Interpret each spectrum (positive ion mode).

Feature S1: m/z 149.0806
{57.034, 100.0} C3H5O+ (C3H8O3 lost),
{58.037, 5.0},
{59.049, 9.4} C3H7O+ (C3H6O3 lost),
{75.044, 83.8} C3H7O2+ (C3H6O2 lost),
{83.049, 5.6} C5H7O+ (CH6O3 lost),
{87.044, 30.2} C4H7O2+ (C2H6O2 lost),
{97.008, 22.6},
{101.060, 10.6} C5H9O2+ (CH4O2 lost),
{107.960, 5.8},
{119.070, 7.3} C5H11O3+ (CH2O lost),
{120.023, 10.8},
{130.008, 12.9},
{131.070, 16.9} C6H11O3+ (H2O lost),
{149.081, 18.9} C6H13O4+ precursor
Result: Composition C6H13O4+; not identified further. RT = 2.5 min

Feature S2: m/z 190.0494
{88.076, 0.7},
{105.963, 10.2},
{112.028, 0.7},
{131.001, 2.8},
{133.051, 0.9},
{149.012, 5.3},
{149.023, 1.5},
{149.941, 0.6},
{149.953, 3.8},
{162.055, 54.9} C9H8NO2+ (CO lost),
{167.023, 1.1},
{167.963, 1.8},
{167.977, 0.8},
{190.050, 100.0} C10H8NO3+ precursor
Result: C10H8NO3+; most likely C10H7NO3 as [M+H]+. No structure assigned. RT = 2.8 min.
Possible structures for C10H7NO3 [M+H]+ (probability): Kynurenic acid, O=C(O)c1cc(=O)c2ccccc2[nH]1 (0.30); 8-hydroxy-2-quinolinecarboxylic acid, O=C(O)c1ccc2cccc(O)c2n1 (0.07); none of these (0.63)

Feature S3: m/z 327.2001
{70.065, 1.8},
{84.081, 3.7},
{87.044, 1.3},
{89.060, 100.0} C4H9O2+ (*CCOCCO),
{123.044, 10.5} C7H7O2+,
{124.075, 1.5},
{133.086, 44.8} C6H13O3+ (*CCOCCOCCO),
{177.112, 5.0} C8H17O4+ (*CCOCCOCCOCCO),
{192.102, 3.1},
{210.112, 5.2},
{217.050, 1.2},
{233.037, 1.9},
{281.080, 3.2},
{309.179, 1.2}
Result: Best structure, with high confidence: heptaethylene glycol, OCCOCCOCCOCCOCCOCCOCCO (C14H30O8, [M+H]+). Likely class: Organooxygen compounds. RT = 2.9 min.
Possible structures for C14H30O8 [M+H]+ (probability): heptaethylene glycol, OCCOCCOCCOCCOCCOCCOCCO (0.97); none of these (0.03)

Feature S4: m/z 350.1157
{70.065, 6.4} C4H8N+,
{106.065, 100.0} C7H8N+ (*C(N)c1ccccc1),
{114.001, 9.5} C4H4NOS+,
{114.037, 3.1} C5H8NS+,
{118.065, 2.8} C8H8N+,
{146.060, 2.0} C9H8NO+,
{160.043, 21.4} C6H10NO2S+,
{164.053, 7.5} C9H10NS+,
{165.066, 2.5} C8H9N2O2+,
{174.055, 20.7} C10H8NO2+,
{192.048, 22.4} C10H10NOS+,
{193.061, 1.5} C9H9N2O3+,
{211.071, 2.8} C9H11N2O4+,
{218.027, 1.8} C11H8NO2S+
Result: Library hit: Ampicillin; C16H19N3O4S; [M+H]+; S1C2C(N=C(O)C(N)c3ccccc3)C(=O)N2C(C(=O)O)C1(C)C. Compound class: Organoheterocyclic compounds > Lactams. RT = 2.9 min

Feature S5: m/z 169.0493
{55.018, 11.1} C3H3O+,
{67.054, 10.7} C5H7+,
{69.034, 5.7} C4H5O+,
{69.070, 28.9} C5H9+ (C3O4 lost),
{71.049, 7.0} C4H7O+ (C4H2O3 lost),
{95.049, 34.6} C6H7O+ (C2H2O3 lost),
{97.065, 100.0} C6H9O+ (C2O3 lost),
{113.060, 10.2} C6H9O2+ (C2O2 lost),
{123.044, 14.0} C7H7O2+ (CH2O2 lost),
{128.951, 6.7},
{140.070, 6.3},
{141.055, 45.1} C7H9O3+ (CO lost),
{146.974, 5.7},
{169.049, 5.8} C8H9O4+ precursor
Result: Composition C8H9O4+; not identified further. RT = 2.5 min.
Possible structures for C8H8O4 [M+H]+ (probability): Norcantharidin, O=C1OC(=O)C2C3CCC(O3)C12 (0.11); none of these (0.89)

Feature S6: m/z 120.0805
{57.034, 1.0},
{74.060, 1.1},
{88.035, 2.7},
{91.054, 2.7} C7H7+ (CH3N lost),
{93.020, 0.7},
{93.070, 7.6} C7H9+ (HCN lost),
{97.008, 2.4},
{97.040, 0.7},
{99.042, 1.3},
{100.024, 2.1},
{103.024, 1.0},
{103.054, 19.2} C8H7+ (NH3 lost),
{118.065, 0.7},
{120.081, 100.0} C8H10N+ precursor
Result: Composition C8H10N+; not identified further. RT = 2.2 min

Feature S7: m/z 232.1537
{86.096, 10.1} C5H12N+,
{105.963, 4.8},
{109.101, 4.0} C8H13+,
{133.101, 4.2} C10H13+ (CH9NO4 lost),
{133.966, 3.4},
{149.953, 4.4},
{151.976, 5.9},
{154.123, 22.3} C9H16NO+ (C2H6O3 lost),
{163.977, 3.7},
{172.133, 100.0} C9H18NO2+ (C2H4O2 lost),
{196.133, 7.5} C11H18NO2+ (2 H2O lost),
{196.170, 4.7},
{213.196, 5.6},
{232.154, 24.0} C11H22NO4+ precursor
Result: Composition C11H22NO4+; not identified further. RT = 2.9 min

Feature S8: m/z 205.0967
{118.065, 2.9} C8H8N+ (C3H5NO2 lost),
{121.958, 1.5},
{132.081, 2.8} C9H10N+ (C2H3NO2 lost),
{144.081, 7.3} C10H10N+ (CH3NO2 lost),
{145.007, 6.3},
{146.060, 51.7} C9H8NO+ (C2H5NO lost),
{151.018, 2.3},
{159.092, 7.4} C10H11N2+ (CH2O2 lost),
{163.018, 17.9},
{164.021, 2.5},
{170.060, 2.5} C11H8NO+ (H2O + NH3 lost),
{181.029, 6.8},
{188.070, 100.0} C11H10NO2+ (NH3 lost),
{205.097, 1.9} C11H13N2O2+ precursor
Result: Tryptophan, C11H12N2O2, [M+H]+, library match (level 2). SMILES NC(Cc1c[nH]c2ccccc12)C(=O)O Alternative with the same formula: O=C(O)CNCc1c[nH]c2ccccc12. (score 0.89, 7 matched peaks). RT = 2.6 min

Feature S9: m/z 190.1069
{69.034, 24.6} C4H5O+,
{86.060, 30.6} C4H8NO+,
{87.044, 20.5} C4H7O2+,
{88.039, 18.5} C3H6NO2+,
{104.071, 100.0} C4H10NO2+ (C4H6O2 lost),
{105.963, 29.7},
{112.076, 9.2} C6H10NO+ (C2H6O3 lost),
{130.050, 12.7} C5H8NO3+ (C3H8O lost),
{130.086, 75.3} C6H12NO2+ (C2H4O2 lost),
{149.012, 16.2},
{149.953, 10.3},
{154.086, 38.0} C8H12NO2+ (2 H2O lost),
{172.097, 79.0} C8H14NO3+ (H2O lost),
{190.107, 21.3} C8H16NO4+ precursor
Result: Composition C8H16NO4+; not identified further. RT = 2.3 min

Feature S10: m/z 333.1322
{84.081, 7.2},
{123.044, 100.0} C7H7O2+,
{130.086, 3.8},
{137.060, 17.8} C8H9O2+,
{149.060, 17.9} C9H9O2+,
{161.060, 17.9} C10H9O2+,
{164.984, 3.6},
{173.060, 4.5} C11H9O2+,
{175.075, 10.0} C11H11O2+,
{187.076, 11.2} C12H11O2+,
{205.086, 4.0} C12H13O3+,
{279.101, 10.6} C18H15O3+ (3 H2O lost),
{285.112, 4.8} C17H17O4+ (CH4O2 lost),
{297.112, 27.7} C18H17O4+ (2 H2O lost)
Result: Composition C18H21O6+; not identified further. RT = 2.5 min

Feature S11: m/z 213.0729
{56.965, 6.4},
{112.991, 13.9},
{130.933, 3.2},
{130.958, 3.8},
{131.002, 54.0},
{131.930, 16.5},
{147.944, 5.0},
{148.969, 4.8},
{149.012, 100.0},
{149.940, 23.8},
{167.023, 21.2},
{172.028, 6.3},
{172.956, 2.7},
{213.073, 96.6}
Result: Unassigned. RT = 2.6 min

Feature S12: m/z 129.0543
{55.018, 14.3} C3H3O+ (C3H6O2 lost),
{55.054, 4.5} C4H7+ (C2H2O3 lost),
{57.034, 100.0} C3H5O+ (C3H4O2 lost),
{73.028, 36.9} C3H5O2+ (C3H4O lost),
{83.049, 5.7} C5H7O+ (CH2O2 lost),
{84.015, 14.9},
{84.044, 4.1},
{86.011, 9.3},
{93.020, 10.2},
{95.017, 6.6},
{97.007, 4.7},
{100.076, 4.2},
{112.099, 6.5},
{129.055, 69.1} C6H9O3+ precursor
Result: Composition C6H9O3+; not identified further. RT = 2.3 min

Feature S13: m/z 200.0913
{122.060, 24.0} C7H8NO+ (C2H6O3 lost),
{125.003, 8.7},
{128.071, 19.7} C6H10NO2+ (C3H4O2 lost),
{128.951, 24.5},
{135.945, 7.8},
{136.076, 30.9} C8H10NO+ (CH2O2 + H2O lost),
{140.071, 78.8} C7H10NO2+ (C2H4O2 lost),
{146.961, 12.9},
{152.071, 9.3} C8H10NO2+ (CH4O2 lost),
{154.086, 38.7} C8H12NO2+ (CH2O2 lost),
{158.961, 8.5},
{164.070, 14.7} C9H10NO2+ (2 H2O lost),
{182.081, 79.0} C9H12NO3+ (H2O lost),
{200.092, 100.0} C9H14NO4+ precursor
Result: Composition C9H14NO4+; not identified further. RT = 2.3 min

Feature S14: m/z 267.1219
{69.070, 16.3} C5H9+,
{79.054, 52.8} C6H7+,
{81.070, 59.4} C6H9+,
{97.065, 51.7} C6H9O+,
{99.044, 36.9} C5H7O2+,
{107.049, 50.5} C7H7O+,
{109.065, 28.7} C7H9O+,
{125.060, 57.5} C7H9O2+,
{135.044, 100.0} C8H7O2+,
{153.054, 18.6} C8H9O3+,
{169.086, 59.1} C9H13O3+ (C5H6O2 lost),
{185.096, 17.2} C13H13O+ (CH6O4 lost),
{189.091, 17.3} C12H13O2+ (C2H6O3 lost),
{207.102, 21.8} C12H15O3+ (C2H4O2 lost)
Result: Composition C14H19O5+; not identified further. RT = 2.8 min

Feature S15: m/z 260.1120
{84.045, 3.5},
{85.065, 33.6} C5H9O+,
{96.044, 5.2} C5H6NO+,
{110.060, 3.9},
{130.050, 58.5} C5H8NO3+,
{131.002, 3.7},
{142.050, 8.2} C6H8NO3+,
{149.012, 15.0},
{166.978, 4.6},
{168.102, 9.3} C9H14NO2+ (C2H4O4 lost),
{184.989, 7.6},
{214.107, 100.0} C10H16NO4+ (CH2O2 lost),
{223.049, 9.8},
{260.115, 3.6} C11H18NO6+ precursor
Result: C11H18NO6+; most likely C11H17NO6 as [M+H]+. No structure assigned. RT = 2.3 min

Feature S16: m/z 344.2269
{84.081, 5.3},
{86.096, 1.6},
{87.044, 1.7},
{89.060, 100.0} C4H9O2+ (*CCOCCO),
{123.044, 4.2} C7H7O2+,
{133.086, 65.6} C6H13O3+ (*CCOCCOCCO),
{177.112, 10.5} C8H17O4+ (*CCOCCOCCOCCO),
{239.148, 2.1},
{263.071, 7.2},
{281.081, 5.1},
{283.173, 1.9},
{325.072, 1.7},
{327.087, 2.3},
{327.201, 4.3} C14H31O8+ (NH3 lost)
Result: Best structure, with high confidence: heptaethylene glycol, OCCOCCOCCOCCOCCOCCOCCO (C14H30O8, [M+NH4]+). Likely class: Organooxygen compounds. RT = 2.9 min.
Possible structures for C14H30O8 [M+NH4]+ (probability): heptaethylene glycol, OCCOCCOCCOCCOCCOCCOCCO (0.93); none of these (0.07)

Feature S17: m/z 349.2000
{95.086, 5.0} C7H11+,
{135.081, 5.6} C9H11O+,
{153.091, 3.8},
{209.133, 3.7},
{225.164, 4.7} C17H21+,
{227.144, 4.3} C16H19O+,
{229.158, 5.4} C16H21O+,
{239.178, 10.7} C18H23+,
{249.164, 5.7} C19H21+,
{257.190, 16.0} C18H25O+ (C2H4O4 lost),
{267.174, 37.0} C19H23O+ (CH6O4 lost),
{285.184, 100.0} C19H25O2+ (CH2O2 + H2O lost),
{303.195, 11.1} C19H27O3+ (CH2O2 lost),
{331.190, 21.9} C20H27O4+ (H2O lost)
Result: Composition C20H29O5+; not identified further. RT = 2.4 min

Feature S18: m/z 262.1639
{88.039, 7.4} C3H6NO2+,
{163.112, 2.9},
{166.123, 4.2} C10H16NO+ (C2H8O4 lost),
{173.096, 2.1},
{182.154, 10.4} C11H20NO+ (CH4O4 lost),
{184.133, 100.0} C10H18NO2+ (C2H6O3 lost),
{188.071, 3.5},
{191.106, 4.0},
{202.144, 7.6} C10H20NO3+ (C2H4O2 lost),
{208.133, 6.3} C12H18NO2+ (3 H2O lost),
{209.117, 1.8},
{226.144, 21.4} C12H20NO3+ (2 H2O lost),
{244.154, 4.9} C12H22NO4+ (H2O lost),
{262.165, 12.8} C12H24NO5+ precursor
Result: Composition C12H24NO5+; not identified further. RT = 2.9 min

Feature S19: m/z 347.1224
{162.055, 5.5} C9H8NO2+,
{195.091, 1.1},
{211.086, 9.7} C13H11N2O+,
{239.081, 21.7} C14H11N2O2+,
{247.087, 2.1},
{259.944, 2.6},
{265.097, 3.9},
{275.081, 6.1} C17H11N2O2+ (H8O4 lost),
{283.107, 6.8} C16H15N2O3+ (CH2O2 + H2O lost),
{293.092, 26.6} C17H13N2O3+ (3 H2O lost),
{301.118, 32.4} C16H17N2O4+ (CH2O2 lost),
{311.102, 55.0} C17H15N2O4+ (2 H2O lost),
{329.113, 100.0} C17H17N2O5+ (H2O lost),
{347.124, 28.0} C17H19N2O6+ precursor
Result: C17H19N2O6+; most likely C17H18N2O6 as [M+H]+. No structure assigned. Likely class: Harmala alkaloids. RT = 2.9 min.
Possible structures for C17H18N2O6 [M+H]+ (probability): O=C(O)c1cc2c([nH]c3ccccc32)c(C(O)CC(O)C(O)CO)n1 (in silico) (0.13); O=C(O)C(O)CC(O)C(O)C(O)c1nccc2c1[nH]c1ccccc12 (in silico) (0.04); none of these (0.83)

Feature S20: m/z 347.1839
{86.060, 6.9},
{121.065, 6.7} C8H9O+,
{136.062, 8.7},
{217.122, 7.6} C14H17O2+,
{237.164, 12.5} C18H21+,
{241.159, 6.8} C17H21O+,
{247.148, 6.8} C19H19+,
{255.173, 17.6} C18H23O+ (C2H4O4 lost),
{265.159, 30.3} C19H21O+ (CH6O4 lost),
{283.169, 73.6} C19H23O2+ (CH2O2 + H2O lost),
{287.140, 7.9},
{301.179, 100.0} C19H25O3+ (CH2O2 lost),
{311.163, 16.2} C20H23O3+ (2 H2O lost),
{329.174, 36.5} C20H25O4+ (H2O lost)
Result: C20H27O5+; most likely C20H26O5 as [M+H]+. No structure assigned. RT = 2.7 min.
Possible structures for C20H26O5 [M+H]+ (probability): Macrocalin A, C=C1C(=O)C23CC1CCC2C12COC(O)C1C(C)(C)CCC2OC3=O (0.06); Gibberellin A44, C=C1CC23CC1(O)CCC2C12CCCC(C)(C(=O)OC1)C2C3C(=O)O (0.06); C=C1C2CCC3C(C2)(C(=O)OCC32C3CCC4(C)COC(O3)C42)C1O (0.05); C=C1C(=O)C23CC1CCC2(O)C1(C)CCCC2(C)C(=O)OC(C21)C3O (0.03); none of these (0.80)

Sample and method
Organism: Elephas maximus
Mass spectrometer: Q Exactive
This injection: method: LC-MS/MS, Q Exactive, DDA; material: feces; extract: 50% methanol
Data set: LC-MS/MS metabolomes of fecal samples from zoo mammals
